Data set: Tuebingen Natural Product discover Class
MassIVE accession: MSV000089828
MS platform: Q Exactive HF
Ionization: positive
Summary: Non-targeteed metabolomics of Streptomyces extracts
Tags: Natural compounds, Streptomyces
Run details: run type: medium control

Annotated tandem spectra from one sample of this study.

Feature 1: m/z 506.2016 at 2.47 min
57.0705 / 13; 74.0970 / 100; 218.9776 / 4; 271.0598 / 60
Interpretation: No confident match or formula.

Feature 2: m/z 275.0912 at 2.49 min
75.0805 / 5; 107.0494 / 63 C7H7O+; 121.0286 / 7 C7H5O2+; 135.0440 / 62 C8H7O2+; 149.0231 / 8 C8H5O3+; 153.0545 / 17 C8H9O3+; 197.0592 / 5 C13H9O2+; 225.0546 / 97 C14H9O3+; 229.0858 / 100 C14H13O3+; 257.0802 / 29; 275.0907 / 14 C15H15O5+ precursor
Interpretation: Likely formula C15H14O5 ([M+H]+, ion C15H15O5+). Class: Stilbenes.

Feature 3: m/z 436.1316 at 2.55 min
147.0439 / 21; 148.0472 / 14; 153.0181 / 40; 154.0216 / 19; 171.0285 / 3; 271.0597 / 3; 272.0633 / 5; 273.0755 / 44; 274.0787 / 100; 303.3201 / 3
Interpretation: Unassigned.

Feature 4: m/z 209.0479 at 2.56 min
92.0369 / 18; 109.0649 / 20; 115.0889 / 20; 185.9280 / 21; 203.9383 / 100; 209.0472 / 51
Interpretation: Unassigned.

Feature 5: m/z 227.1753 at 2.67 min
51.0741 / 3; 69.0703 / 8 C5H9+; 71.0861 / 4 C5H11+; 86.0969 / 100 C5H12N+; 90.9771 / 7; 114.0916 / 13 C6H12NO+; 114.8977 / 3; 126.9811 / 3; 154.1593 / 20 C10H20N+; 182.1544 / 17 C11H20NO+; 199.1796 / 16; 227.1758 / 23 C12H23N2O2+ precursor
Interpretation: Likely formula C12H22N2O2 ([M+H]+, ion C12H23N2O2+). Class: Carboxylic acids and derivatives.
Possible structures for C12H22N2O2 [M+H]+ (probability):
Cyclo(L-leucyl-leucyl), CC(C)CC1NC(=O)C(CC(C)C)NC1=O 0.51
Cyclo-(Leu-Ile), CCC(C)C1N=C(O)C(CC(C)C)N=C1O 0.04
not listed 0.45

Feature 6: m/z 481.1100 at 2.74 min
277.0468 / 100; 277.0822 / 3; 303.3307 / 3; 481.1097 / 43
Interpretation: Unassigned.

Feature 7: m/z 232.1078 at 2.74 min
82.9813 / 2; 99.0766 / 2; 105.0333 / 3 C7H5O+; 113.0713 / 12 C5H9N2O+; 120.0444 / 51 C7H6NO+; 134.0602 / 5 C8H8NO+; 174.1274 / 12; 220.7972 / 4; 220.8201 / 5; 232.1077 / 100 C12H14N3O2+ precursor
Interpretation: Ion formula C12H14N3O2+; adduct and structure open.

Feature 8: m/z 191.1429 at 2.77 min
79.0547 / 28 C6H7+; 91.0546 / 56 C7H7+; 93.0703 / 32 C7H9+; 105.0701 / 85 C8H9+; 107.0857 / 77 C8H11+; 117.0701 / 38 C9H9+; 119.0856 / 77 C9H11+; 121.1012 / 76 C9H13+; 129.0701 / 31 C10H9+; 131.0855 / 100 C10H11+; 143.0855 / 67 C11H11+; 144.0932 / 28 C11H12+•; 145.1011 / 72 C11H13+; 147.1166 / 41 C11H15+; 149.1327 / 28 C11H17+; 158.1089 / 65 C12H14+•; 173.1325 / 53 C13H17+; 191.1427 / 49 C13H19O+ precursor
Interpretation: Ion formula C13H19O+; adduct and structure open.

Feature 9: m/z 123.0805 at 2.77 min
67.0549 / 13 C5H7+; 79.0547 / 9 C6H7+; 81.0701 / 22 C6H9+; 81.9454 / 4; 95.0494 / 53 C6H7O+; 95.0856 / 8 C7H11+; 115.1523 / 4; 117.9664 / 8; 123.0805 / 100 C8H11O+ precursor
Interpretation: Likely formula C8H10O ([M+H]+, ion C8H11O+).
Possible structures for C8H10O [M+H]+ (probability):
4-Ethylphenol, CCc1ccc(O)cc1 0.17
2-Ethylphenol, CCc1ccccc1O 0.05
3-Ethylphenol, CCc1cccc(O)c1 0.05
not listed 0.73

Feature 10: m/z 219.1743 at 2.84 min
69.0337 / 2 C4H5O+; 81.0701 / 3 C6H9+; 107.0863 / 3 C8H11+; 119.0853 / 3 C9H11+; 131.0855 / 5 C10H11+; 145.0995 / 2; 149.0962 / 2 C10H13O+; 163.1114 / 2 C11H15O+; 174.0665 / 4; 189.0904 / 10; 191.1049 / 3; 201.0919 / 3; 203.1434 / 21 C14H19O+; 219.1741 / 100 C15H23O+ precursor
Interpretation: Ion formula C15H23O+; adduct and structure open.

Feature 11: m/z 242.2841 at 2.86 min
57.0705 / 2 C4H9+; 74.9035 / 1; 89.0863 / 1; 120.0329 / 1; 134.8501 / 1; 142.1590 / 23 C9H20N+; 142.9855 / 2; 184.2057 / 6 C12H26N+; 186.2214 / 10 C12H28N+; 207.0655 / 1; 242.2839 / 100 C16H36N+ precursor
Interpretation: Ion formula C16H36N+; adduct and structure open. Class: Organonitrogen compounds.

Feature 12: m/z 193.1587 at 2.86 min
69.0704 / 12 C5H9+; 71.0496 / 6 C4H7O+; 85.0659 / 6 C5H9O+; 91.0548 / 7 C7H7+; 93.0704 / 7 C7H9+; 95.0858 / 27 C7H11+; 105.0700 / 12 C8H9+; 107.0855 / 5 C8H11+; 109.1015 / 30 C8H13+; 119.0857 / 54 C9H11+; 133.1011 / 70 C10H13+; 135.1167 / 19 C10H15+; 137.0958 / 7 C9H13O+; 147.1165 / 20 C11H15+; 151.1483 / 6 C11H19+; 164.9845 / 6; 175.1480 / 100 C13H19+; 193.1582 / 26 C13H21O+ precursor
Interpretation: Ion formula C13H21O+; adduct and structure open.

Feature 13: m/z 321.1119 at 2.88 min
107.0494 / 100 C7H7O+; 131.0491 / 4 C9H7O+; 133.0647 / 5 C9H9O+; 145.0646 / 2; 169.0647 / 2; 171.0440 / 3; 185.0594 / 5 C12H9O2+; 186.0673 / 5; 187.0756 / 7 C12H11O2+; 198.0673 / 3; 199.0752 / 14 C13H11O2+; 214.0624 / 3; 215.0701 / 9 C13H11O3+; 227.0701 / 41 C14H11O3+; 293.1179 / 4 C19H17O3+; 321.1111 / 10 C20H17O4+ precursor
Interpretation: Ion formula C20H17O4+; adduct and structure open.

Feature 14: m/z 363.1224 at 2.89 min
107.0494 / 100 C7H7O+; 121.0186 / 5; 133.0650 / 11 C9H9O+; 203.0704 / 7 C12H11O3+; 211.0752 / 15 C14H11O2+; 213.0916 / 6 C14H13O2+; 218.8257 / 32; 241.0851 / 5; 249.1472 / 5; 267.1022 / 16 C17H15O3+; 269.0805 / 60 C16H13O4+; 277.1223 / 7 C19H17O2+; 291.1008 / 19; 303.3273 / 11; 317.1155 / 15; 319.0986 / 7; 345.1093 / 5
Interpretation: Ion formula C22H19O5+; adduct and structure open.

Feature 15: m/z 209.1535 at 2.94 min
57.0706 / 10 C4H9+; 69.0341 / 16 C4H5O+; 83.0497 / 14 C5H7O+; 85.0653 / 8 C5H9O+; 107.0858 / 19 C8H11+; 109.0648 / 9 C7H9O+; 111.0806 / 8 C7H11O+; 121.1014 / 8 C9H13+; 125.0962 / 69 C8H13O+; 133.1012 / 9 C10H13+; 135.0805 / 17 C9H11O+; 149.0960 / 9 C10H13O+; 153.0910 / 15 C9H13O2+; 163.1480 / 7 C12H19+; 165.1272 / 11 C11H17O+; 173.1325 / 24 C13H17+; 191.1429 / 100 C13H19O+; 209.1535 / 99 C13H21O2+ precursor
Interpretation: Ion formula C13H21O2+; adduct and structure open.

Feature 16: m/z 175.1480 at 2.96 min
55.0548 / 2 C4H7+; 69.0705 / 11 C5H9+; 81.0704 / 9 C6H9+; 83.0860 / 3 C6H11+; 91.0547 / 3 C7H7+; 93.0699 / 2 C7H9+; 95.0861 / 7 C7H11+; 105.0703 / 10 C8H9+; 107.0851 / 2 C8H11+; 119.0857 / 46 C9H11+; 133.1012 / 56 C10H13+; 136.8934 / 1; 147.1168 / 16 C11H15+; 160.1242 / 3; 173.1328 / 2; 175.1478 / 100 C13H19+ precursor
Interpretation: Ion formula C13H19+; adduct and structure open.
Possible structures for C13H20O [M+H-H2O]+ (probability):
2,5,5-trimethyl-1,3,6,7-tetrahydronaphthalen-2-ol, CC1(O)CC=C2C(=CCCC2(C)C)C1 0.12
CC1=CC2=CC(O)CC(C)(C)C2CC1 (in silico) 0.03
not listed 0.85

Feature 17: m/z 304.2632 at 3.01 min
58.0658 / 30 C3H8N+; 91.0546 / 88 C7H7+; 212.2005 / 41 C13H26NO+; 243.0878 / 5; 292.9187 / 6; 304.2632 / 100 C20H34NO+ precursor
Interpretation: Likely formula C20H34NO ([M]+, ion C20H34NO+).
Possible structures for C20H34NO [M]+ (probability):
CC(=O)CCCCCCCCC[N+](C)(C)Cc1ccccc1 (in silico) 0.22
not listed 0.78

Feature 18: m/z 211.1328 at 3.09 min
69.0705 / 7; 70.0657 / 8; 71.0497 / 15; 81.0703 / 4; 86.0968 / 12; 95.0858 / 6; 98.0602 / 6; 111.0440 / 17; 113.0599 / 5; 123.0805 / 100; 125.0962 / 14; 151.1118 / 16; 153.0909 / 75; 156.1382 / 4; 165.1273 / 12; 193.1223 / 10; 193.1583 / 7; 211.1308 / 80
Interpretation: No confident match or formula.

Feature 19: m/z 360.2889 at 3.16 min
58.0658 / 35 C3H8N+; 74.0970 / 9 C4H12N+; 91.0546 / 100 C7H7+; 133.1269 / 4; 208.7608 / 4; 254.2128 / 4 C15H28NO2+; 268.2260 / 45; 360.2891 / 99 C23H38NO2+ precursor
Interpretation: Ion formula C23H38NO2+; adduct and structure open. Class: Benzene and substituted derivatives.

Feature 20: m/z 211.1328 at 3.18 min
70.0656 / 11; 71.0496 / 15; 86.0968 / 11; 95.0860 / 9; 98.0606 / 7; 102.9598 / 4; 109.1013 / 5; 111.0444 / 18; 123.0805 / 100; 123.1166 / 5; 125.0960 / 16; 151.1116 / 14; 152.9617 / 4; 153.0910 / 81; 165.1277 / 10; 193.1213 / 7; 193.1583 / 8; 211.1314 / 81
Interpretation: Unassigned.

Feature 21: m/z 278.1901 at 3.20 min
58.0655 / 8 C3H8N+; 74.0967 / 5 C4H12N+; 84.0813 / 21 C5H10N+; 91.0547 / 65 C7H7+; 105.0701 / 52 C8H9+; 117.0700 / 57 C9H9+; 129.0697 / 4 C10H9+; 155.0850 / 13 C12H11+; 178.0781 / 5; 179.0857 / 8 C14H11+; 191.0854 / 36 C15H11+; 205.1010 / 14 C16H13+; 218.1085 / 20 C17H14+•; 233.1322 / 68 C18H17+; 278.1899 / 100 C20H24N+ precursor
Interpretation: Ion formula C20H24N+; adduct and structure open. Class: Dibenzocycloheptenes.

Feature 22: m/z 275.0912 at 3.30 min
107.0494 / 74 C7H7O+; 135.0440 / 73 C8H7O2+; 149.0233 / 7 C8H5O3+; 153.0542 / 17 C8H9O3+; 169.0641 / 8 C12H9O+; 185.0591 / 25; 197.0590 / 8; 225.0544 / 100 C14H9O3+; 229.0857 / 80 C14H13O3+; 229.9828 / 5; 239.9369 / 6; 257.0807 / 28 C15H13O4+; 275.0909 / 18 C15H15O5+ precursor
Interpretation: Likely formula C15H14O5 ([M+H]+, ion C15H15O5+). Class: Stilbenes.

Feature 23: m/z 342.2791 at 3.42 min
58.0658 / 15 C3H8N+; 74.0965 / 6 C4H12N+; 91.0543 / 43 C7H7+; 114.8830 / 5; 120.9628 / 5; 123.1172 / 7 C9H15+; 207.1742 / 100 C14H23O+; 230.0276 / 5; 250.2173 / 25 C16H28NO+; 342.2794 / 93 C23H36NO+ precursor
Interpretation: Ion formula C23H36NO+; adduct and structure open.

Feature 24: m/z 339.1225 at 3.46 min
55.0804 / 3; 119.0492 / 13 C8H7O+; 123.0441 / 5 C7H7O2+; 135.0438 / 4 C8H7O2+; 139.0391 / 10 C7H7O3+; 147.0432 / 6; 155.0847 / 5; 163.0388 / 33 C9H7O3+; 177.0906 / 35 C11H13O2+; 183.0796 / 15; 189.0903 / 10; 201.0914 / 10 C13H13O2+; 211.0747 / 26; 229.0856 / 100 C14H13O3+; 297.7547 / 4; 321.1109 / 30; 339.1228 / 15 C20H19O5+ precursor
Interpretation: Ion formula C20H19O5+; adduct and structure open.

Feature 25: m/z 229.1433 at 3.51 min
57.0341 / 22 C3H5O+; 59.0498 / 6 C3H7O+; 67.0548 / 82 C5H7+; 71.0500 / 5 C4H7O+; 81.0704 / 11 C6H9+; 83.0860 / 9 C6H11+; 91.0549 / 5 C7H7+; 95.0861 / 10 C7H11+; 109.1014 / 100 C8H13+; 119.0859 / 6 C9H11+; 137.0954 / 4; 154.9407 / 3; 173.1176 / 22 C9H17O3+; 229.1425 / 27 C12H21O4+ precursor
Interpretation: Likely formula C12H20O4 ([M+H]+, ion C12H21O4+).

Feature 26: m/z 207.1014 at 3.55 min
67.0548 / 18 C5H7+; 69.0705 / 11 C5H9+; 91.0545 / 16 C7H7+; 93.0707 / 10 C7H9+; 95.0858 / 11 C7H11+; 97.0291 / 10 C5H5O2+; 105.0700 / 13 C8H9+; 107.0491 / 32 C7H7O+; 109.0286 / 100 C6H5O2+; 111.0811 / 10 C7H11O+; 123.0446 / 10 C7H7O2+; 133.1010 / 15 C10H13+; 143.0856 / 11 C11H11+; 161.0957 / 24 C11H13O+; 171.0799 / 11 C12H11O+; 179.0603 / 18; 189.0909 / 17 C12H13O2+; 207.1008 / 9 C12H15O3+ precursor
Interpretation: Ion formula C12H15O3+; adduct and structure open.

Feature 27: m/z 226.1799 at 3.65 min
55.0549 / 28 C4H7+; 57.0705 / 22 C4H9+; 67.0548 / 22 C5H7+; 69.0704 / 35 C5H9+; 81.0704 / 58 C6H9+; 83.0860 / 66 C6H11+; 93.0703 / 21 C7H9+; 95.0859 / 47 C7H11+; 97.0651 / 17 C6H9O+; 97.1015 / 38 C7H13+; 107.0858 / 38 C8H11+; 111.0807 / 15 C7H11O+; 121.1013 / 34 C9H13+; 124.1121 / 17 C8H14N+; 163.1480 / 53 C12H19+; 180.1745 / 100 C12H22N+; 181.1585 / 18 C12H21O+; 226.1799 / 91 C13H24NO2+ precursor
Interpretation: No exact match. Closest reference: FA 13:1;O2 ([M+H-H2O]+ 227.1642), shifted by -0.9840 (+HN -O). Ion formula C13H24NO2+. Probably O replaced by NH (such as acid to amide); the site is not known. The link is tentative.

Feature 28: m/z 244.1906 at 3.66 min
55.0548 / 6 C4H7+; 57.0705 / 7 C4H9+; 67.0548 / 7 C5H7+; 69.0706 / 9 C5H9+; 81.0703 / 20 C6H9+; 83.0860 / 23 C6H11+; 93.0701 / 7 C7H9+; 95.0857 / 15 C7H11+; 97.1016 / 14 C7H13+; 107.0857 / 11 C8H11+; 111.0806 / 7 C7H11O+; 121.1015 / 13 C9H13+; 163.1479 / 28 C12H19+; 173.1320 / 8 C13H17+; 180.1745 / 44 C12H22N+; 181.1583 / 11 C12H21O+; 198.1855 / 7 C12H24NO+; 226.1799 / 100 C13H24NO2+
Interpretation: Likely formula C13H25NO3 ([M+H]+, ion C13H26NO3+). Class: Fatty Acyls.
Possible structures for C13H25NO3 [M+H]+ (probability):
13-amino-13-oxotridecanoic acid, NC(=O)CCCCCCCCCCCC(=O)O (in silico) 0.21
not listed 0.79

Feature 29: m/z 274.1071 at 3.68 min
213.0780 / 13 C13H11NO2+•; 214.0861 / 4 C13H12NO2+; 225.0424 / 3; 241.0731 / 8 C14H11NO3+•; 242.0809 / 2 C14H12NO3+; 244.0600 / 3 C13H10NO4+; 258.0757 / 20 C14H12NO4+; 259.0842 / 10 C14H13NO4+•; 274.1069 / 100 C15H16NO4+ precursor
Interpretation: Likely formula C15H15NO4 ([M+H]+, ion C15H16NO4+).
Possible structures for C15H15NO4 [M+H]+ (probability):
COc1cc2c(cc1OC)-c1cc(O)cc(=O)n1CC2 0.15
COc1cc2c(c(O)c1OC)C1N=CC=C(C)C1C2=O 0.05
2-hydroxy-8,9-dimethoxy-6,7-dihydrobenzo[a]quinolizin-4-one, COc1ccc2c(c1OC)CCn1c-2cc(O)cc1=O 0.04
not listed 0.76
